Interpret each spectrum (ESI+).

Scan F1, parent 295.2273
93.0707 100% <C7H9+>
79.0537 81% <C6H7+>
91.0545 80% <C7H7+>
105.0457 61%
107.0847 47% <C8H11+>
95.0862 42% <C7H11+>
81.0724 38%
95.0504 37% <C6H7O+>
107.0464 32%
83.0486 30% <C5H7O+>
277.2187 30% <C18H29O2+ loss of H2O>
151.1134 23%
129.0715 22%
128.0639 22%
295.2308 22%
143.0873 20%
77.0380 17% <C6H5+>
123.0764 17%
ID: Composition C18H31O3+; not identified further. Eluted at 2.9 min.

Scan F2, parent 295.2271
79.0546 100% <C6H7+>
105.0708 75% <C8H9+>
91.0539 60% <C7H7+>
95.0869 55% <C7H11+>
93.0703 49% <C7H9+>
83.0524 47%
105.0466 45%
81.0692 44% <C6H9+>
117.0696 42% <C9H9+>
277.2176 32% <C18H29O2+ loss of H2O>
119.0583 30%
83.0891 25%
129.0695 25% <C10H9+>
92.0582 17%
175.1132 16%
184.0737 15%
157.1008 14% <C12H13+>
154.9437 14%
ID: Composition C18H31O3+; not identified further. Eluted at 2.9 min.

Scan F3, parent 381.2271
79.0539 100% <C6H7+>
91.0533 82% <C7H7+>
121.0651 78% <C8H9O+>
105.0444 48%
105.0692 48% <C8H9+>
107.0493 44% <C7H7O+>
81.0691 43% <C6H9+>
93.0695 41% <C7H9+>
81.0337 37% <C5H5O+>
129.0690 35% <C10H9+>
83.0490 34% <C5H7O+>
95.0490 33% <C6H7O+>
133.0655 27% <C9H9O+>
117.0684 24% <C9H9+>
95.0117 24%
111.0415 22%
145.0649 21% <C10H9O+>
149.0620 19%
ID: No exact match. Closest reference: 15-keto Prostaglandin E1, CCCCCC(=O)C=CC1C(O)CC(=O)C1CCCCCCC(=O)O ([M+H-H2O]+ 335.2217), shifted by +46.0055 (+CH2O2). That gives C21H33O6+. The scaffold is a hypothesis. Eluted at 3.0 min.

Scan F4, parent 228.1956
81.0703 100% <C6H9+>
109.1017 64% <C8H13+>
95.0878 35%
79.0547 27% <C6H7+>
107.0852 23% <C8H11+>
175.1449 23%
212.0723 21%
135.0849 18%
105.0455 16%
93.0718 14%
228.1990 13%
211.1735 12%
105.0760 12%
83.0834 11%
84.0809 11% <C5H10N+>
91.0517 11%
98.0937 10%
151.1473 10% <C11H19+ loss of C2H7NO2>
ID: Composition C13H26NO2+; not identified further. Eluted at 3.0 min.

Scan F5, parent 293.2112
91.0540 100% <C7H7+>
151.1112 51% <C10H15O+>
105.0694 38% <C8H9+>
95.0841 35% <C7H11+>
105.0463 34%
79.0549 32% <C6H7+>
93.0695 29% <C7H9+>
95.0507 29% <C6H7O+>
145.1022 28% <C11H13+>
107.0871 24% <C8H11+>
277.2132 24%
81.0699 23% <C6H9+>
131.0847 21% <C10H11+>
107.0482 20% <C7H7O+>
157.0685 20%
293.2075 18% <C18H29O3+ precursor>
81.0324 18% <C5H5O+>
82.0719 14%
ID: Composition C18H29O3+; not identified further. Eluted at 3.0 min.

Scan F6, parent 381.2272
91.0547 100% <C7H7+>
79.0539 76% <C6H7+>
121.0647 74% <C8H9O+>
105.0693 54% <C8H9+>
93.0703 53% <C7H9+>
107.0481 48% <C7H7O+>
81.0340 35% <C5H5O+>
81.0695 35% <C6H9+>
105.0446 30%
129.0690 27% <C10H9+>
95.0471 27%
95.0118 24%
145.0663 22% <C10H9O+>
128.0634 22%
133.1011 20%
147.0807 17% <C10H11O+>
119.0884 17%
149.0630 16%
ID: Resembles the [M+H-H2O]+ spectrum of 15-keto Prostaglandin E1 (CCCCCC(=O)C=CC1C(O)CC(=O)C1CCCCCCC(=O)O, m/z 335.2217); the precursor differs by +CH2O2. Ion formula C21H33O6+. Treat the relationship as a lead only. Eluted at 3.0 min.

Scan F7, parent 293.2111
79.0541 100% <C6H7+>
81.0706 71% <C6H9+>
105.0711 39% <C8H9+>
91.0548 35% <C7H7+>
93.0700 35% <C7H9+>
119.0819 25%
293.2127 25% <C18H29O3+ precursor>
151.1096 23%
129.0713 22% <C10H9+>
133.0646 21% <C9H9O+>
105.0431 20%
81.0340 20% <C5H5O+>
117.0675 19%
99.0789 18% <C6H11O+>
131.0859 17% <C10H11+>
95.0496 16% <C6H7O+>
121.0997 16% <C9H13+>
107.0490 15% <C7H7O+>
ID: Composition C18H29O3+; not identified further. Eluted at 3.0 min.

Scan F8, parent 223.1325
91.0541 100% <C7H7+>
79.0550 55% <C6H7+>
81.0697 54% <C6H9+>
95.0489 52% <C6H7O+>
107.0510 42%
117.0690 41% <C9H9+>
105.0699 41% <C8H9+>
105.0435 39%
133.0643 27% <C9H9O+ loss of C4H10O2>
149.0985 26%
93.0713 21% <C7H9+>
169.0344 17%
80.0595 16%
130.0769 16%
128.0664 14%
108.0564 13%
223.1308 13% <C13H19O3+ precursor>
167.0838 12%
ID: Composition C13H19O3+; not identified further. Eluted at 3.1 min.

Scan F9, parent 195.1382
81.0696 100% <C6H9+>
79.0535 85% <C6H7+>
91.0552 51% <C7H7+>
105.0696 47% <C8H9+ loss of C4H10O2>
131.0864 38% <C10H11+ loss of C2H8O2>
135.0423 31%
81.0317 26%
95.0468 26%
133.1000 24% <C10H13+ loss of C2H6O2>
195.1384 22% <C12H19O2+ precursor>
105.0471 18%
159.1195 17%
140.0455 16%
123.0821 16%
95.0867 16% <C7H11+>
177.1257 16% <C12H17O+ loss of H2O>
107.0489 15% <C7H7O+ loss of C5H12O>
108.0891 15%
ID: Composition C12H19O2+; not identified further. Eluted at 3.1 min.

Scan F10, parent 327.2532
81.0701 100% <C6H9+>
79.0544 92% <C6H7+>
93.0698 52% <C7H9+>
95.0857 50% <C7H11+>
91.0530 44% <C7H7+>
105.0701 42% <C8H9+>
119.0855 33% <C9H11+>
95.0498 30% <C6H7O+>
107.0855 24% <C8H11+>
109.1008 23% <C8H13+>
81.0329 20% <C5H5O+>
133.1026 18% <C10H13+>
121.1011 18% <C9H13+>
83.0853 17% <C6H11+>
105.0460 17%
277.2168 17% <C18H29O2+ loss of CH6O2>
137.0964 16% <C9H13O+>
125.0962 16% <C8H13O+>
ID: Composition C19H35O4+; not identified further. Eluted at 3.1 min.

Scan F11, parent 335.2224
91.0542 100% <C7H7+>
79.0541 66% <C6H7+>
119.0849 59% <C9H11+>
81.0693 59% <C6H9+>
107.0502 52% <C7H7O+>
105.0695 43% <C8H9+>
105.0456 36%
117.0702 35% <C9H9+>
131.0847 34% <C10H11+>
95.0850 32% <C7H11+>
93.0703 31% <C7H9+>
129.0690 21% <C10H9+>
95.0484 21% <C6H7O+>
145.0655 20% <C10H9O+>
133.0664 20%
128.0617 19%
161.0960 18% <C11H13O+>
77.0379 16% <C6H5+>
ID: Composition C20H31O4+; not identified further. Eluted at 3.1 min.

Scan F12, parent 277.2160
79.0543 100% <C6H7+>
81.0699 99% <C6H9+>
91.0553 71% <C7H7+>
93.0692 65% <C7H9+>
105.0692 62% <C8H9+>
95.0852 40% <C7H11+>
277.2170 35% <C18H29O2+ precursor>
117.0705 28% <C9H9+>
105.0425 27%
133.1023 24% <C10H13+>
80.0592 21%
95.0489 19% <C6H7O+>
77.0378 19% <C6H5+>
107.0825 17%
115.0532 17% <C9H7+>
119.0856 16% <C9H11+>
231.2162 16%
131.0823 15%
ID: Composition C18H29O2+; not identified further. Eluted at 3.1 min.

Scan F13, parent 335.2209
107.0489 100% <C7H7O+>
91.0536 92% <C7H7+>
105.0691 72% <C8H9+>
79.0535 70% <C6H7+>
119.0866 50% <C9H11+>
81.0344 48% <C5H5O+>
81.0706 48% <C6H9+>
117.0715 43%
105.0447 38%
129.0676 36%
95.0493 34% <C6H7O+>
93.0694 32% <C7H9+>
95.0828 28%
141.0729 25%
131.0826 22%
133.1003 22% <C10H13+>
108.0553 21%
121.0644 21% <C8H9O+>
ID: Composition C20H31O4+; not identified further. Eluted at 3.1 min.

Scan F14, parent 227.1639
93.0708 100% <C7H9+>
81.0682 87% <C6H9+>
79.0551 72% <C6H7+>
91.0534 52% <C7H7+>
95.0852 39% <C7H11+>
83.0499 35% <C5H7O+>
107.0872 24%
195.1335 23%
105.0441 22%
136.9307 15%
174.0644 14%
92.0562 12%
128.0660 12%
140.9843 12%
109.1008 12% <C8H13+>
105.0692 11% <C8H9+>
112.9629 11%
143.0814 11%
ID: Composition C13H23O3+; not identified further. Eluted at 3.2 min.

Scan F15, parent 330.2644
79.0545 100% <C6H7+>
81.0697 75% <C6H9+>
83.0854 66% <C6H11+>
125.0968 63% <C8H13O+>
91.0542 57% <C7H7+>
97.1007 54% <C7H13+>
95.0847 42% <C7H11+>
105.0704 41% <C8H9+>
93.0700 26% <C7H9+>
277.2153 25% <C18H29O2+ loss of 2 H2O + NH3>
171.1040 22%
295.2279 21% <C18H31O3+ loss of H2O + NH3>
105.0447 21%
119.0863 20% <C9H11+>
151.1129 19% <C10H15O+>
117.0698 19% <C9H9+>
107.0855 16% <C8H11+>
81.0336 16% <C5H5O+>
ID: Ion C18H36NO4+, likely [M+NH4]+ of C18H32O4; structure open. Eluted at 3.2 min.

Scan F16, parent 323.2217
81.0700 100% <C6H9+>
79.0541 97% <C6H7+>
91.0537 60% <C7H7+>
93.0701 45% <C7H9+>
95.0864 33% <C7H11+>
105.0710 29% <C8H9+>
117.0702 21% <C9H9+>
95.0469 21%
119.0830 19%
123.0783 17%
305.2093 17% <C19H29O3+ loss of H2O>
323.2181 17% <C19H31O4+ precursor>
81.0331 16%
121.1018 15% <C9H13+>
105.0458 14%
107.0866 13% <C8H11+>
83.0847 12%
143.0833 12%
ID: Level 3: related to the [M+H]+ ion of 8-[3-oxo-2-[(E)-pent-2-enyl]cyclopenten-1-yl]octanoic acid, CCC=CCC1=C(CCCCCCCC(=O)O)CCC1=O, with +CH2O (+30.0106 Da). Ion C19H31O4+, neutral C19H30O4. The scaffold is a hypothesis. Eluted at 3.2 min.

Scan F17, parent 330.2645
81.0700 100% <C6H9+>
79.0540 83% <C6H7+>
83.0858 67% <C6H11+>
93.0697 55% <C7H9+>
91.0544 50% <C7H7+>
105.0700 46% <C8H9+>
125.0967 45% <C8H13O+>
97.1005 34% <C7H13+>
83.0483 32% <C5H7O+>
131.0859 27% <C10H11+>
95.0867 26% <C7H11+>
105.0446 26%
119.0866 26% <C9H11+>
95.0496 22% <C6H7O+>
277.2166 22% <C18H29O2+ loss of 2 H2O + NH3>
107.0849 20% <C8H11+>
171.1023 18% <C9H15O3+>
115.0552 17% <C9H7+>
ID: Ion C18H36NO4+, likely [M+NH4]+ of C18H32O4; structure open. Eluted at 3.2 min.

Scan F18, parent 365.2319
91.0547 100% <C7H7+>
79.0545 80% <C6H7+>
365.2305 62% <C21H33O5+ precursor>
105.0692 57% <C8H9+>
81.0698 42% <C6H9+>
131.0850 40% <C10H11+>
107.0490 37% <C7H7O+>
117.0697 33% <C9H9+>
81.0327 30%
95.0487 28% <C6H7O+>
119.0843 28% <C9H11+>
93.0699 26% <C7H9+>
121.0659 26% <C8H9O+>
101.0608 25%
105.0452 24%
363.2137 23%
157.1003 22% <C12H13+>
133.0637 22% <C9H9O+>
ID: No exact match. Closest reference: 2(3H)-Furanone, 5-[4-[1-(acetyloxy)-4-oxo-5-[(2Z)-2-penten-1-yl]-2-cyclopenten-1-yl]butyl]dihydro-, CCC=CCC1C(=O)C=CC1(CCCCC1CCC(=O)O1)OC(C)=O ([M+H]+ 349.2010), shifted by +16.0313 (+CH4). So [M+H]+ of C21H32O5. Treat the relationship as a lead only. Eluted at 3.2 min.

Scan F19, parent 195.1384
79.0545 100% <C6H7+>
81.0698 85% <C6H9+>
95.0846 62% <C7H11+>
91.0546 50% <C7H7+>
195.1373 40% <C12H19O2+ precursor>
107.0495 37% <C7H7O+ loss of C5H12O>
93.0707 35% <C7H9+>
81.0329 25% <C5H5O+>
105.0717 25%
92.0607 20%
135.0478 19%
121.1011 19% <C9H13+ loss of C3H6O2>
136.0447 17%
109.0993 13%
110.0323 13%
115.0548 13% <C9H7+ loss of C3H12O2>
151.1111 13% <C10H15O+ loss of C2H4O>
82.0344 13%
ID: Composition C12H19O2+; not identified further. Eluted at 3.2 min.

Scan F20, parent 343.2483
81.0697 100% <C6H9+>
109.1017 93% <C8H13+>
79.0542 93% <C6H7+>
293.2119 80% <C18H29O3+ loss of CH6O2>
105.0697 74% <C8H9+>
81.0330 71% <C5H5O+>
95.0858 69% <C7H11+>
91.0540 67% <C7H7+>
83.0861 59% <C6H11+>
83.0485 55% <C5H7O+>
93.0693 48% <C7H9+>
155.1062 45% <C9H15O2+>
95.0488 42% <C6H7O+>
119.0871 30% <C9H11+>
117.0706 29% <C9H9+>
193.1215 28%
173.1166 27% <C9H17O3+>
107.0862 24% <C8H11+>
ID: Ion C19H35O5+, likely [M+H]+ of C19H34O5; structure open. Eluted at 3.3 min.

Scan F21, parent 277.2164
79.0544 100% <C6H7+>
91.0545 96% <C7H7+>
93.0701 72% <C7H9+>
81.0696 67% <C6H9+>
277.2157 44% <C18H29O2+ precursor>
105.0695 38% <C8H9+>
95.0854 38% <C7H11+>
105.0456 37%
107.0841 23% <C8H11+>
119.0853 21% <C9H11+>
95.0487 20% <C6H7O+>
133.1015 15% <C10H13+>
77.0383 15% <C6H5+>
151.1129 12% <C10H15O+>
121.1001 12% <C9H13+>
145.1026 12% <C11H13+>
83.0496 11% <C5H7O+>
259.2059 9% <C18H27O+ loss of H2O>
ID: Composition C18H29O2+; not identified further. Eluted at 3.3 min.

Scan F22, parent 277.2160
79.0541 100% <C6H7+>
91.0537 88% <C7H7+>
93.0696 83% <C7H9+>
277.2167 74% <C18H29O2+ precursor>
81.0700 48% <C6H9+>
105.0442 44%
107.0849 39% <C8H11+>
105.0693 35% <C8H9+>
163.1117 24% <C11H15O+>
95.0497 22% <C6H7O+>
119.0868 21% <C9H11+>
121.1021 18% <C9H13+>
95.0850 17% <C7H11+>
81.0337 16% <C5H5O+>
133.1031 16%
147.1161 13% <C11H15+>
117.0704 12% <C9H9+>
151.1145 11%
ID: Composition C18H29O2+; not identified further. Eluted at 3.3 min.

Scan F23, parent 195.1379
79.0533 100% <C6H7+>
81.0701 95% <C6H9+>
91.0544 62% <C7H7+>
93.0705 55% <C7H9+>
105.0450 45%
105.0691 29% <C8H9+ loss of C4H10O2>
95.0847 28% <C7H11+>
95.0507 18% <C6H7O+>
107.0502 18% <C7H7O+ loss of C5H12O>
133.1016 17% <C10H13+ loss of C2H6O2>
115.0559 16%
107.0845 16% <C8H11+ loss of C4H8O2>
117.0699 14% <C9H9+ loss of C3H10O2>
83.0477 13% <C5H7O+>
135.1184 11% <C10H15+ loss of C2H4O2>
82.0730 10%
106.0733 10%
131.0850 9% <C10H11+ loss of C2H8O2>
ID: Composition C12H19O2+; not identified further. Eluted at 3.3 min.

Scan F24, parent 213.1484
81.0705 100% <C6H9+>
93.0692 60% <C7H9+>
91.0529 58% <C7H7+>
79.0523 43%
117.0707 31% <C9H9+ loss of C3H12O3>
94.0735 25%
95.0868 23% <C7H11+>
105.0465 22%
83.0867 21% <C6H11+>
84.0527 17%
195.1404 16%
80.0593 14%
213.1453 14%
81.0335 13% <C5H5O+>
82.0730 12%
106.0529 12%
111.1090 12%
96.0871 12%
ID: Composition C12H21O3+; not identified further. Eluted at 3.3 min.

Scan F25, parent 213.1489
81.0688 100% <C6H9+>
79.0543 90% <C6H7+>
95.0876 50%
91.0554 43% <C7H7+>
131.0871 41% <C10H11+ loss of C2H10O3>
93.0697 36% <C7H9+>
97.0694 29%
105.0700 23% <C8H9+>
149.1337 21% <C11H17+ loss of CH2O2 + H2O>
107.0901 15%
83.0476 15% <C5H7O+>
85.0681 13%
96.0518 11%
121.0985 11%
139.1163 11%
105.0421 11%
77.0370 11% <C6H5+>
142.0826 11%
ID: Composition C12H21O3+; not identified further. Eluted at 3.3 min.

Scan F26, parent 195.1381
81.0698 100% <C6H9+>
79.0540 63% <C6H7+>
91.0548 36% <C7H7+>
95.0861 30% <C7H11+>
105.0436 26%
105.0691 24% <C8H9+ loss of C4H10O2>
81.0317 24%
135.1170 23% <C10H15+ loss of C2H4O2>
93.0695 22% <C7H9+>
80.0566 21%
195.1404 20%
82.0762 19%
109.0652 17% <C7H9O+ loss of C5H10O>
107.0485 17% <C7H7O+ loss of C5H12O>
107.0829 17%
149.1341 15%
83.0879 11%
98.0721 11%
ID: Composition C12H19O2+; not identified further. Eluted at 3.3 min.

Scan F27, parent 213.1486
81.0686 100% <C6H9+>
79.0538 71% <C6H7+>
83.0495 61% <C5H7O+>
91.0537 45% <C7H7+>
93.0708 44% <C7H9+>
107.0868 33% <C8H11+>
105.0715 25%
213.1468 23% <C12H21O3+ precursor>
83.0875 22%
80.0564 21%
195.1368 21% <C12H19O2+ loss of H2O>
128.0613 17%
95.0814 17%
77.0406 16%
123.1183 16% <C9H15+ loss of C3H6O3>
97.0262 14%
97.0654 13% <C6H9O+>
94.0736 12%
ID: Composition C12H21O3+; not identified further. Eluted at 3.3 min.

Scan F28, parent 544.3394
184.0737 100% <C5H15NO4P+>
86.0964 62% <C5H12N+>
124.9996 50% <C2H6O4P+>
104.1069 39% <C5H14NO+>
98.9838 10% <H4O4P+>
544.3384 10% <C28H51NO7P+ precursor>
91.0537 6% <C7H7+>
185.0772 5%
93.0704 4%
79.0545 3%
ID: Fragments are those of a lysophosphatidylcholine. Mass fits LPC 20:4, C28H50NO7P, as [M+H]+. Double-bond position and branching are not determined. Eluted at 3.4 min.

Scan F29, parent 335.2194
91.0538 100% <C7H7+>
335.2197 85% <C20H31O4+ precursor>
79.0536 85% <C6H7+>
105.0697 62% <C8H9+>
81.0691 62% <C6H9+>
93.0691 44% <C7H9+>
117.0695 37% <C9H9+>
129.0685 29% <C10H9+>
121.0651 27% <C8H9O+>
128.0633 27%
107.0847 25% <C8H11+>
107.0496 25% <C7H7O+>
105.0450 25%
333.2077 25%
131.0837 24%
155.0849 23% <C12H11+>
109.0657 23% <C7H9O+>
119.0870 22% <C9H11+>
ID: Composition C20H31O4+; not identified further. Eluted at 3.4 min.

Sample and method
Organism or sample type: Mus musculus
Acquired on: maXis
Preparation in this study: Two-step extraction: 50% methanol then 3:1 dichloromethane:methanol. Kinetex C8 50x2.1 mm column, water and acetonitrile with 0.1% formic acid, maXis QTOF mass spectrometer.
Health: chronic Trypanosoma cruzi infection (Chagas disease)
Material: heart tissue
Title: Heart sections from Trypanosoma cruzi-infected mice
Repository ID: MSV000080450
